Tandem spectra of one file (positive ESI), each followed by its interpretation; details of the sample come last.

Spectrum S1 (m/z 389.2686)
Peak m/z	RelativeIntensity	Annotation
81.0705	11	C6H9+
93.0704	10	C7H9+
95.0860	16	C7H11+
105.0703	9	C8H9+
107.0859	16	C8H11+
109.1015	8	C8H13+
119.0858	11	C9H11+
121.1014	10	C9H13+
133.1013	11	C10H13+
143.0856	8	C11H11+
145.1012	18	C11H13+
147.1169	16	C11H15+
157.1012	15	C12H13+
159.1168	17	C12H15+
161.1325	9	C12H17+
171.1168	10	C13H15+
183.1169	9	C14H15+
185.1325	12	C14H17+
197.1326	17	C15H17+
199.1482	21	C15H19+
209.1327	16	C16H17+
211.1482	16	C16H19+
213.1638	19	C16H21+
225.1637	11	C17H21+
227.1431	20	C16H19O+
235.1482	9
243.1378	9	C16H19O2+
245.1536	12	C16H21O2+
307.2417	13	C23H31+ (CH6O4 lost)
313.2161	15	C21H29O2+ (C3H8O2 lost)
317.2264	15	C24H29+ (H8O4 lost)
325.2525	17	C23H33O+ (CH2O2 + H2O lost)
335.2370	35	C24H31O+ (3 H2O lost)
353.2476	100	C24H33O2+ (2 H2O lost)
371.2581	62	C24H35O3+ (H2O lost)
389.2687	37	C24H37O4+ (precursor)
Call: Ion formula C24H37O4+; adduct and structure open. RT 3.9 min.

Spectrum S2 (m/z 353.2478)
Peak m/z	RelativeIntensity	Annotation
81.0705	11	C6H9+
83.0862	8	C6H11+
93.0704	5	C7H9+
95.0861	12	C7H11+
105.0703	6	C8H9+
107.0859	5	C8H11+
121.1015	5	C9H13+
123.0808	4	C8H11O+
131.0857	7	C10H11+
143.0856	15	C11H11+
145.1013	11	C11H13+
157.1013	31	C12H13+
159.1170	15	C12H15+
169.1012	8	C13H13+
171.1169	8	C13H15+
183.1170	11	C14H15+
185.1326	8	C14H17+
197.1326	12	C15H17+
199.1483	7	C15H19+
209.1327	10	C16H17+
211.1483	13	C16H19+
223.1483	6	C17H19+
225.1638	15	C17H21+
227.1433	5	C16H19O+
235.1483	27	C18H19+
239.1795	5	C18H23+
243.1381	5	C16H19O2+
245.1538	9	C16H21O2+
253.1590	22	C18H21O+
271.1693	33	C18H23O2+ (C6H10 lost)
285.1850	8	C19H25O2+ (C5H8 lost)
297.1851	14	C20H25O2+ (C4H8 lost)
311.2009	5	C21H27O2+ (C3H6 lost)
317.2266	17	C24H29+ (2 H2O lost)
335.2371	29	C24H31O+ (H2O lost)
353.2481	100	C24H33O2+ (precursor)
Call: Ion formula C24H33O2+; adduct and structure open. Class: Steroids and steroid derivatives. Possibly formed in the source. RT 3.9 min.

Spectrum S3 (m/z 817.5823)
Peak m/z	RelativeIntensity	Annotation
81.0705	5	C6H9+
93.0704	3
95.0860	4	C7H11+
101.0602	3
105.0703	3
107.0859	3
109.1015	6	C8H13+
119.0858	3
121.1015	4
131.0856	2
133.1013	5	C10H13+
135.1169	6	C10H15+
145.1013	5	C11H13+
147.1169	9	C11H15+
149.1326	4	C11H17+
159.1169	19	C12H15+
161.1325	11	C12H17+
173.1326	7	C13H17+
175.1483	4
177.1273	3
185.1326	4
187.1483	3
193.1225	4
195.1378	3
199.1481	5	C15H19+
207.1380	4
213.1639	5	C16H21+
227.1791	3
241.1949	3
255.2107	3
319.2423	7	C24H31+
337.2527	20	C24H33O+
343.2629	2
355.2634	100	C24H35O2+
373.2739	49	C24H37O3+
391.2844	2
Call: Ion formula C48H81O10+; adduct and structure open. Class: Steroids and steroid derivatives. RT 3.9 min.
Chance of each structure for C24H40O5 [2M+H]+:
  30% Muricholic acid, CC(CCC(=O)O)C1CCC2C3C(O)C(O)C4CC(O)CCC4(C)C3CCC12C
  70% other

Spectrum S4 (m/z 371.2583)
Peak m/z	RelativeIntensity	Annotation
81.0705	11	C6H9+
93.0704	8	C7H9+
95.0860	11	C7H11+
97.0653	6	C6H9O+
99.0445	6	C5H7O2+
101.0602	7	C5H9O2+
105.0703	8	C8H9+
107.0860	12	C8H11+
119.0858	11	C9H11+
121.1014	10	C9H13+
131.0857	9	C10H11+
133.1013	15	C10H13+
135.1169	10	C10H15+
145.1013	15	C11H13+
147.1169	14	C11H15+
157.1013	14	C12H13+
159.1169	21	C12H15+
163.1118	9	C11H15O+
171.1169	10	C13H15+
173.1327	7	C13H17+
175.1118	11	C12H15O+
177.1275	12	C12H17O+
183.1170	6	C14H15+
185.1326	9	C14H17+
189.1275	9	C13H17O+
195.1378	7	C12H19O2+
197.1327	9	C15H17+
199.1482	6	C15H19+
211.1482	14	C16H19+
215.1432	7	C15H19O+
225.1638	7	C17H21+
229.1587	10	C16H21O+
317.2265	11	C24H29+ (3 H2O lost)
335.2371	51	C24H31O+ (2 H2O lost)
353.2477	100	C24H33O2+ (H2O lost)
371.2582	84	C24H35O3+ (precursor)
Call: Ion formula C24H35O3+; adduct and structure open. Class: Steroids and steroid derivatives. RT 4.1 min.

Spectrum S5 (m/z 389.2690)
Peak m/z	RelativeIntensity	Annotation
81.0705	23	C6H9+
93.0704	15	C7H9+
95.0860	28	C7H11+
97.0652	22	C6H9O+
105.0702	18	C8H9+
107.0859	20	C8H11+
109.1015	13	C8H13+
119.0857	17	C9H11+
121.1014	18	C9H13+
131.0856	12	C10H11+
133.1013	20	C10H13+
135.1169	22	C10H15+
143.0856	10	C11H11+
145.1012	22	C11H13+
147.1169	28	C11H15+
149.1325	12	C11H17+
157.1012	23	C12H13+
159.1168	31	C12H15+
161.1325	15	C12H17+
163.1117	12	C11H15O+
171.1168	14	C13H15+
173.1325	12	C13H17+
175.1118	17	C12H15O+
177.1274	20	C12H17O+
189.1275	17	C13H17O+
195.1381	12	C12H19O2+
197.1325	13	C15H17+
211.1481	13	C16H19+
229.1588	11	C16H21O+
317.2264	13	C24H29+ (H8O4 lost)
325.2520	10	C23H33O+ (CH2O2 + H2O lost)
335.2369	57	C24H31O+ (3 H2O lost)
343.2632	14	C23H35O2+ (CH2O2 lost)
353.2475	100	C24H33O2+ (2 H2O lost)
371.2581	46	C24H35O3+ (H2O lost)
389.2688	41	C24H37O4+ (precursor)
Call: Ion formula C24H37O4+; adduct and structure open. RT 4.1 min.

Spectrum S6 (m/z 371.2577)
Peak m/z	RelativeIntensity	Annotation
81.0705	13	C6H9+
93.0704	7	C7H9+
95.0860	13	C7H11+
97.0653	7	C6H9O+
99.0445	6	C5H7O2+
101.0602	9	C5H9O2+
105.0703	8	C8H9+
107.0859	10	C8H11+
119.0859	8	C9H11+
121.1014	8	C9H13+
131.0856	10	C10H11+
133.1013	8	C10H13+
135.1169	7	C10H15+
143.0856	7	C11H11+
145.1012	14	C11H13+
147.1169	11	C11H15+
157.1012	20	C12H13+
159.1169	26	C12H15+
171.1169	9	C13H15+
173.1326	9	C13H17+
175.1119	8	C12H15O+
183.1169	9	C14H15+
185.1326	9	C14H17+
197.1326	14	C15H17+
199.1482	8	C15H19+
211.1481	14	C16H19+
213.1637	6	C16H21+
225.1638	9	C17H21+
239.1795	7	C18H23+
252.1873	11	C19H24+•
253.1952	9	C19H25+
311.2008	8	C21H27O2+ (C3H8O lost)
317.2268	7	C24H29+ (3 H2O lost)
335.2370	21	C24H31O+ (2 H2O lost)
353.2476	100	C24H33O2+ (H2O lost)
371.2581	78	C24H35O3+ (precursor)
Call: Ion formula C24H35O3+; adduct and structure open. RT 3.9 min.

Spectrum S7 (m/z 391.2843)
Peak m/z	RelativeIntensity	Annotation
67.0549	6	C5H7+
81.0704	17	C6H9+
93.0703	7	C7H9+
95.0860	12	C7H11+
99.0444	4	C5H7O2+
101.0601	4	C5H9O2+
105.0702	24	C8H9+
107.0859	10	C8H11+
109.1015	7	C8H13+
119.0857	8	C9H11+
121.1013	8	C9H13+
131.0856	11	C10H11+
133.1012	22	C10H13+
135.1168	10	C10H15+
145.1011	17	C11H13+
147.1168	14	C11H15+
149.1325	6	C11H17+
157.1012	5	C12H13+
159.1168	60	C12H15+
161.1324	16	C12H17+
173.1325	15	C13H17+
175.1481	6	C13H19+
177.1273	5	C12H17O+
185.1325	8	C14H17+
187.1481	6	C14H19+
193.1223	4	C12H17O2+
195.1377	5	C12H19O2+
199.1481	14	C15H19+
201.1637	4	C15H21+
213.1637	11	C16H21+
227.1790	4	C17H23+
319.2419	10	C24H31+ (H8O4 lost)
337.2524	22	C24H33O+ (3 H2O lost)
355.2632	100	C24H35O2+ (2 H2O lost)
373.2737	46	C24H37O3+ (H2O lost)
391.2838	9	C24H39O4+ (precursor)
Call: Likely formula C24H38O4 ([M+H]+, ion C24H39O4+). Class: Steroids and steroid derivatives. RT 4.0 min.
Chance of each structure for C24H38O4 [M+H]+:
  9% CC(CCC(=O)O)C1CCC2C3CC(=O)C4CC(O)CCC4(C)C3CCC12C
  5% 3beta,7beta-Dihydroxychol-5-en-24-oic Acid, CC(CCC(=O)O)C1CCC2C3C(O)C=C4CC(O)CCC4(C)C3CCC12C
  86% other

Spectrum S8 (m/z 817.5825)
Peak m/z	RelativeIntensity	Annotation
81.0705	3
95.0860	3
105.0703	3
107.0860	6	C8H11+
109.1016	2
119.0858	4
121.1015	3
133.1013	6	C10H13+
135.1168	3
145.1012	4	C11H13+
147.1169	7	C11H15+
159.1169	7	C12H15+
161.1326	5	C12H17+
173.1327	2
175.1482	2
185.1328	2
199.1483	3
207.1380	4
211.1483	5	C16H19+
213.1639	5	C16H21+
225.1638	4	C17H21+
227.1790	2
229.1588	2
231.1745	5	C16H23O+
235.1694	2
243.1746	2
245.1538	3
247.1693	11	C16H23O2+
259.1694	4	C17H23O2+
261.1850	11	C17H25O2+
319.2426	3
337.2526	5	C24H33O+
355.2634	50	C24H35O2+
373.2740	100	C24H37O3+
Call: Ion formula C48H81O10+; adduct and structure open. RT 3.8 min.
Chance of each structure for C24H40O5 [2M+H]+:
  30% cholic acid, CC(CCC(=O)O)C1CCC2C3C(O)CC4CC(O)CCC4(C)C3CC(O)C12C
  70% other

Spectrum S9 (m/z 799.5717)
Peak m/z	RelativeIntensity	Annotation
81.0705	3
95.0860	3
101.0601	2
105.0703	3
107.0859	7	C8H11+
109.1015	2
119.0858	4	C9H11+
121.1014	3
131.0857	2
133.1013	5	C10H13+
135.1169	3
145.1012	6	C11H13+
147.1168	8	C11H15+
159.1168	8	C12H15+
161.1325	5	C12H17+
173.1327	2
177.1274	3
185.1327	3
195.1379	3
199.1482	5	C15H19+
209.1324	2
211.1482	6	C16H19+
213.1638	7	C16H21+
225.1638	3
227.1433	3
227.1786	3
229.1586	2
231.1744	4	C16H23O+
245.1537	5	C16H21O2+
247.1693	13	C16H23O2+
259.1692	4
261.1849	8	C17H25O2+
319.2422	4	C24H31+
337.2525	6	C24H33O+
355.2633	61	C24H35O2+
373.2740	100	C24H37O3+
Call: Ion formula C48H79O9+; adduct and structure open. Another ion of the same compound would help confirm this. RT 4.2 min.

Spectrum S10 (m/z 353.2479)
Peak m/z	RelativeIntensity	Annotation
81.0705	8	C6H9+
93.0704	5	C7H9+
95.0860	8	C7H11+
105.0703	6	C8H9+
107.0859	7	C8H11+
109.1016	4	C8H13+
119.0858	6	C9H11+
121.1014	5	C9H13+
123.0807	6	C8H11O+
125.0963	6	C8H13O+
131.0857	5	C10H11+
133.1013	6	C10H13+
143.0856	6	C11H11+
145.1013	9	C11H13+
147.1169	6	C11H15+
157.1013	16	C12H13+
159.1169	14	C12H15+
169.1013	5	C13H13+
171.1169	7	C13H15+
173.1326	5	C13H17+
175.1118	5	C12H15O+
183.1169	7	C14H15+
185.1327	7	C14H17+
197.1326	9	C15H17+
199.1483	5	C15H19+
209.1328	5	C16H17+
211.1482	13	C16H19+
223.1483	5	C17H19+
225.1637	7	C17H21+
241.1587	4	C17H21O+
252.1873	4	C19H24+•
277.1951	5	C21H25+ (C3H8O2 lost)
295.2057	4	C21H27O+ (C3H6O lost)
317.2264	9	C24H29+ (2 H2O lost)
335.2373	39	C24H31O+ (H2O lost)
353.2487	100	C24H33O2+ (precursor)
Call: Ion formula C24H33O2+; adduct and structure open. Class: Steroids and steroid derivatives. Possibly formed in the source. RT 4.1 min.

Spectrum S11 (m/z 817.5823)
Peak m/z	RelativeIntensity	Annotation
81.0705	3
95.0860	4
105.0702	3
107.0859	7	C8H11+
109.1015	3
119.0858	5	C9H11+
121.1014	4
131.0856	2
133.1013	6	C10H13+
135.1169	3
145.1012	7	C11H13+
147.1168	10	C11H15+
159.1168	9	C12H15+
161.1325	7	C12H17+
173.1326	3
177.1274	3
185.1326	3
195.1379	3
199.1481	5	C15H19+
207.1379	3
211.1481	6	C16H19+
213.1638	7	C16H21+
223.1694	3
225.1636	3
227.1432	3
227.1788	3
229.1586	2
231.1744	6	C16H23O+
245.1536	6	C16H21O2+
247.1692	12	C16H23O2+
259.1693	4
261.1848	8	C17H25O2+
319.2421	5	C24H31+
337.2525	6	C24H33O+
355.2633	65	C24H35O2+
373.2739	100	C24H37O3+
Call: Ion formula C48H81O10+; adduct and structure open. RT 4.2 min.
Chance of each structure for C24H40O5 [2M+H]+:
  30% cholic acid, CC(CCC(=O)O)C1CCC2C3C(O)CC4CC(O)CCC4(C)C3CC(O)C12C
  70% other

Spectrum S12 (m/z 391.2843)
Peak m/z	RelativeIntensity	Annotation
81.0705	15	C6H9+
93.0704	6	C7H9+
95.0860	10	C7H11+
99.0445	5	C5H7O2+
105.0703	10	C8H9+
107.0859	9	C8H11+
109.1016	7	C8H13+
119.0858	7	C9H11+
121.1014	8	C9H13+
131.0857	6	C10H11+
133.1013	11	C10H13+
135.1169	10	C10H15+
145.1012	11	C11H13+
147.1169	12	C11H15+
149.1326	6	C11H17+
159.1169	31	C12H15+
161.1325	15	C12H17+
173.1326	11	C13H17+
175.1482	6	C13H19+
177.1274	4	C12H17O+
181.1223	5	C11H17O2+
185.1326	7	C14H17+
187.1482	5	C14H19+
193.1225	4	C12H17O2+
199.1482	10	C15H19+
207.1378	4	C13H19O2+
213.1639	10	C16H21+
215.1794	6	C16H23+
227.1792	5	C17H23+
241.1952	4	C18H25+
255.2109	4	C19H27+
319.2421	9	C24H31+ (H8O4 lost)
337.2525	22	C24H33O+ (3 H2O lost)
355.2633	100	C24H35O2+ (2 H2O lost)
373.2738	24	C24H37O3+ (H2O lost)
391.2842	7	C24H39O4+ (precursor)
Call: Likely formula C24H38O4 ([M+H]+, ion C24H39O4+). RT 3.8 min.
Chance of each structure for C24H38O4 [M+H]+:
  9% CC(CCC(=O)O)C1CCC2C3CC(=O)C4CC(O)CCC4(C)C3CCC12C
  5% 3beta,7beta-Dihydroxychol-5-en-24-oic Acid, CC(CCC(=O)O)C1CCC2C3C(O)C=C4CC(O)CCC4(C)C3CCC12C
  86% other

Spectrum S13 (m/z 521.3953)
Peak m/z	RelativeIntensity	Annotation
81.0706	5	C6H9+
84.0815	61	C5H10N+
95.0861	5	C7H11+
107.0860	5	C8H11+
109.1016	5	C8H13+
119.0859	4	C9H11+
121.1016	5	C9H13+
126.0222	5
128.0708	5	C6H10NO2+
129.1025	61	C6H13N2O+
130.0865	44	C6H12NO2+
133.1014	4	C10H13+
135.1170	6	C10H15+
145.1013	4	C11H13+
147.1129	43	C6H15N2O2+
148.0040	14
149.1327	4	C11H17+
159.1170	5	C12H15+
161.1327	5	C12H17+
185.1324	4	C14H17+
199.1484	4	C15H19+
201.1639	4	C15H21+
211.1483	7	C16H19+
213.1641	5	C16H21+
215.1795	6	C16H23+
225.1640	4	C17H21+
227.1796	4	C17H23+
229.1587	6	C16H21O+
239.1793	3	C18H23+
297.2220	4
321.2577	12
339.2686	13
467.3626	3	C30H47N2O2+ (3 H2O lost)
485.3747	41	C30H49N2O3+ (2 H2O lost)
503.3845	45	C30H51N2O4+ (H2O lost)
521.3951	100	C30H53N2O5+ (precursor)
Call: Likely formula C30H52N2O5 ([M+H]+, ion C30H53N2O5+). RT 3.8 min.

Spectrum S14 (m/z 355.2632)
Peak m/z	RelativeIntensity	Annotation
67.0550	3	C5H7+
81.0705	11	C6H9+
93.0704	7	C7H9+
95.0861	9	C7H11+
101.0602	4	C5H9O2+
105.0703	9	C8H9+
107.0860	10	C8H11+
109.1016	5	C8H13+
119.0858	7	C9H11+
121.1014	7	C9H13+
131.0857	7	C10H11+
133.1013	11	C10H13+
135.1169	7	C10H15+
145.1013	14	C11H13+
147.1169	12	C11H15+
149.1326	4	C11H17+
157.1013	5	C12H13+
159.1169	18	C12H15+
161.1326	9	C12H17+
171.1168	4	C13H15+
173.1326	7	C13H17+
175.1483	4	C13H19+
185.1326	7	C14H17+
187.1482	3	C14H19+
199.1482	9	C15H19+
209.1327	4	C16H17+
213.1639	11	C16H21+
227.1435	5	C16H19O+
227.1790	6	C17H23+
241.1951	4	C18H25+
245.1538	9	C16H21O2+
247.1692	3	C16H23O2+
273.1850	4	C18H25O2+ (C6H10 lost)
319.2421	5	C24H31+ (2 H2O lost)
337.2526	7	C24H33O+ (H2O lost)
355.2634	100	C24H35O2+ (precursor)
Call: Ion formula C24H35O2+; adduct and structure open. Class: Steroids and steroid derivatives. Possibly formed in the source. RT 3.8 min.

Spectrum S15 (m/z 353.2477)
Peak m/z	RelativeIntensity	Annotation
81.0705	6	C6H9+
83.0862	3	C6H11+
93.0704	4	C7H9+
95.0860	7	C7H11+
101.0602	4	C5H9O2+
105.0703	4	C8H9+
107.0859	4	C8H11+
119.0858	3	C9H11+
121.1014	3	C9H13+
131.0857	4	C10H11+
143.0857	6	C11H11+
145.1013	7	C11H13+
157.1012	12	C12H13+
159.1170	10	C12H15+
169.1014	4	C13H13+
171.1169	6	C13H15+
183.1169	5	C14H15+
185.1326	5	C14H17+
197.1326	7	C15H17+
199.1483	4	C15H19+
209.1326	4	C16H17+
211.1482	10	C16H19+
225.1638	7	C17H21+
235.1482	6	C18H19+
239.1794	3	C18H23+
245.1537	5	C16H21O2+
252.1873	5	C19H24+•
253.1599	5	C18H21O+
253.1963	4	C19H25+
259.1694	5	C17H23O2+ (C7H10 lost)
271.1693	8	C18H23O2+ (C6H10 lost)
297.1852	3	C20H25O2+ (C4H8 lost)
299.2005	7	C20H27O2+ (C4H6 lost)
317.2265	6	C24H29+ (2 H2O lost)
335.2372	13	C24H31O+ (H2O lost)
353.2487	100	C24H33O2+ (precursor)
Call: Ion formula C24H33O2+; adduct and structure open. Class: Steroids and steroid derivatives. RT 3.8 min.

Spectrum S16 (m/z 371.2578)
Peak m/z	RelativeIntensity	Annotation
81.0705	9	C6H9+
93.0704	8	C7H9+
95.0861	11	C7H11+
105.0703	8	C8H9+
107.0859	12	C8H11+
109.1016	7	C8H13+
119.0858	10	C9H11+
121.1014	7	C9H13+
123.0807	7	C8H11O+
131.0857	6	C10H11+
133.1013	11	C10H13+
135.1170	8	C10H15+
145.1012	13	C11H13+
147.1169	13	C11H15+
157.1012	14	C12H13+
159.1169	17	C12H15+
161.1326	7	C12H17+
171.1169	8	C13H15+
173.1327	7	C13H17+
183.1170	7	C14H15+
185.1326	7	C14H17+
197.1326	13	C15H17+
199.1482	12	C15H19+
209.1329	8	C16H17+
211.1483	12	C16H19+
213.1638	10	C16H21+
225.1638	10	C17H21+
227.1431	9	C16H19O+
229.1589	10	C16H21O+
243.1741	7	C17H23O+
261.1855	9	C17H25O2+
317.2268	8	C24H29+ (3 H2O lost)
325.2523	9	C23H33O+ (CH2O2 lost)
335.2370	27	C24H31O+ (2 H2O lost)
353.2477	88	C24H33O2+ (H2O lost)
371.2583	100	C24H35O3+ (precursor)
Call: Ion formula C24H35O3+; adduct and structure open. RT 4.0 min.

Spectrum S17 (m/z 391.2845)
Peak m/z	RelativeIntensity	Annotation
67.0550	5	C5H7+
81.0705	14	C6H9+
93.0704	8	C7H9+
95.0861	13	C7H11+
99.0445	5	C5H7O2+
101.0602	6	C5H9O2+
105.0703	17	C8H9+
107.0860	12	C8H11+
109.1016	8	C8H13+
119.0859	9	C9H11+
121.1015	10	C9H13+
131.0857	8	C10H11+
133.1014	17	C10H13+
135.1170	12	C10H15+
145.1013	16	C11H13+
147.1170	17	C11H15+
149.1327	6	C11H17+
159.1170	40	C12H15+
161.1326	15	C12H17+
173.1327	14	C13H17+
175.1482	6	C13H19+
181.1223	6	C11H17O2+
185.1328	7	C14H17+
187.1484	6	C14H19+
193.1226	5	C12H17O2+
199.1483	12	C15H19+
207.1379	6	C13H19O2+
213.1640	11	C16H21+
227.1795	6	C17H23+
241.1950	5	C18H25+
247.1696	6	C16H23O2+
319.2424	11	C24H31+ (H8O4 lost)
337.2527	29	C24H33O+ (3 H2O lost)
355.2634	100	C24H35O2+ (2 H2O lost)
373.2740	32	C24H37O3+ (H2O lost)
391.2843	19	C24H39O4+ (precursor)
Call: Ion formula C24H39O4+; adduct and structure open. RT 4.1 min.

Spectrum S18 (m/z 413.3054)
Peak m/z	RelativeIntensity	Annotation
81.0705	22	C6H9+
93.0705	13	C7H9+
95.0861	28	C7H11+
97.1017	25	C7H13+
105.0703	14	C8H9+
107.0860	24	C8H11+
109.1016	26	C8H13+
119.0859	23	C9H11+
121.1015	21	C9H13+
123.0807	18	C8H11O+
123.1171	12	C9H15+
133.1014	32	C10H13+
145.1013	22	C11H13+
147.1170	23	C11H15+
157.1013	13	C12H13+
159.1170	34	C12H15+
161.1326	25	C12H17+
171.1169	12	C13H15+
173.1326	15	C13H17+
185.1327	12	C14H17+
187.1482	14	C14H19+
199.1483	11	C15H19+
211.1483	10	C16H19+
217.1589	13	C15H21O+
229.1589	28	C16H21O+
243.1744	14	C17H23O+
253.1951	11	C19H25+
257.1903	11	C18H25O+
269.1901	18	C19H25O+
271.2057	15	C19H27O+
285.2211	11	C20H29O+
303.2322	29	C20H31O2+
367.3003	11	C26H39O+ (CH2O2 lost)
377.2842	18	C27H37O+ (2 H2O lost)
395.2947	81	C27H39O2+ (H2O lost)
413.3064	100	C27H41O3+ (precursor)
Call: Ion formula C27H41O3+; adduct and structure open. RT 4.1 min.

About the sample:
Species: Mus musculus
Instrument: Q Exactive
Preparation in this study: Fecal extracts and synthetic bile acid standards analysed by LC-MS/MS on a Q Exactive; some samples spiked with standards at 0.3 uM.
Sample metadata: material: feces; treatment: spike-in Trp-CDCA; dose: 0.3 uM; genotype: ApoE knockout
Title: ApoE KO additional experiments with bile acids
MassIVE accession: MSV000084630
